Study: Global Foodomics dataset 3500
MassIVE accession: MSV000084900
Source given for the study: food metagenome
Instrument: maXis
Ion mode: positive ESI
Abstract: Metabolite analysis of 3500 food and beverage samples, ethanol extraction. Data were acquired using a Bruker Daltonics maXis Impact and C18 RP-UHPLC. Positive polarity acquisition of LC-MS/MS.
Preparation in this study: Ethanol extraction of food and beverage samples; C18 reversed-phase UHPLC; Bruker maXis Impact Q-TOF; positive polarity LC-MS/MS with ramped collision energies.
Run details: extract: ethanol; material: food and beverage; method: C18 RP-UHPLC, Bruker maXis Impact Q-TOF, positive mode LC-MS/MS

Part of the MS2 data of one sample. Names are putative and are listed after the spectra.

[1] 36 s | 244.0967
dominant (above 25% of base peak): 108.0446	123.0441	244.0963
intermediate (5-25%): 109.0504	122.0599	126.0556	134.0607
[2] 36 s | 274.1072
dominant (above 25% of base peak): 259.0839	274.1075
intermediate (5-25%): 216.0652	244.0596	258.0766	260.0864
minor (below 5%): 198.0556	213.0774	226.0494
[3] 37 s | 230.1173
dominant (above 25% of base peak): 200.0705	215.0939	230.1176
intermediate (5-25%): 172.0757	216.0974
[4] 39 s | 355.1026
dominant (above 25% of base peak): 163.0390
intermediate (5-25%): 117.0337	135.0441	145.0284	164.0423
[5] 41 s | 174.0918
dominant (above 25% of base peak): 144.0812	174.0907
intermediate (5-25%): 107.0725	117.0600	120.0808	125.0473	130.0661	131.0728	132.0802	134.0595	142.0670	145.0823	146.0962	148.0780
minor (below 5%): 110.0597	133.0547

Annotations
1 (244.0967): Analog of Equol (Oc1ccc(C2COc3cc(O)ccc3C2)cc1); mass difference +0.9952, +N -CH. Formula C14H13NO3, [M+H]+. The scaffold is a hypothesis.
Annotated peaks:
- 108.0446: C6H6NO+
- 122.0599: C7H8NO+
- 123.0441: C7H7O2+
- 134.0607: C8H8NO+
- 244.0963: C14H14NO3+ precursor
2 (274.1072): C15H16NO4+; most likely C15H15NO4 as [M+H]+. No structure assigned.
Annotated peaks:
- 198.0556: C12H8NO2+ (loss of C3H8O2)
- 216.0652: C12H10NO3+ (loss of C3H6O)
- 226.0494: C13H8NO3+ (loss of C2H8O)
- 258.0766: C14H12NO4+ (loss of CH4)
- 259.0839: C14H13NO4+•
- 274.1075: C15H16NO4+ precursor
3 (230.1173): C14H16NO2+; most likely C14H15NO2 as [M+H]+. No structure assigned.
Annotated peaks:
- 172.0757: C11H10NO+ (loss of C3H6O)
- 200.0705: C12H10NO2+ (loss of C2H6)
- 215.0939: C13H13NO2+•
- 230.1176: C14H16NO2+ precursor
4 (355.1026): [M+H]+, C16H18O9, O=C(C=Cc1ccc(O)c(O)c1)OC1CC(O)(C(=O)O)CC(O)C1O, Chlorogenic Acid [level 2] The spectrum does not separate it from Cryptochlorogenic acid (O=C(C=Cc1ccc(O)c(O)c1)OC1C(O)CC(O)(C(=O)O)CC1O).
Annotated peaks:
- 117.0337: C8H5O+
- 135.0441: C8H7O2+
- 145.0284: C9H5O2+
- 163.0390: C9H7O3+
5 (174.0918): The ion is C11H12NO+.
Annotated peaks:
- 107.0725: C7H9N+•
- 110.0597: C6H8NO+ (loss of C5H4)
- 120.0808: C8H10N+ (loss of C3H2O)
- 130.0661: C9H8N+ (loss of C2H4O)
- 131.0728: C9H9N+•
- 132.0802: C9H10N+ (loss of C2H2O)
- 134.0595: C8H8NO+ (loss of C3H4)
- 144.0812: C10H10N+ (loss of CH2O)
- 146.0962: C10H12N+ (loss of CO)
- 174.0907: C11H12NO+ precursor
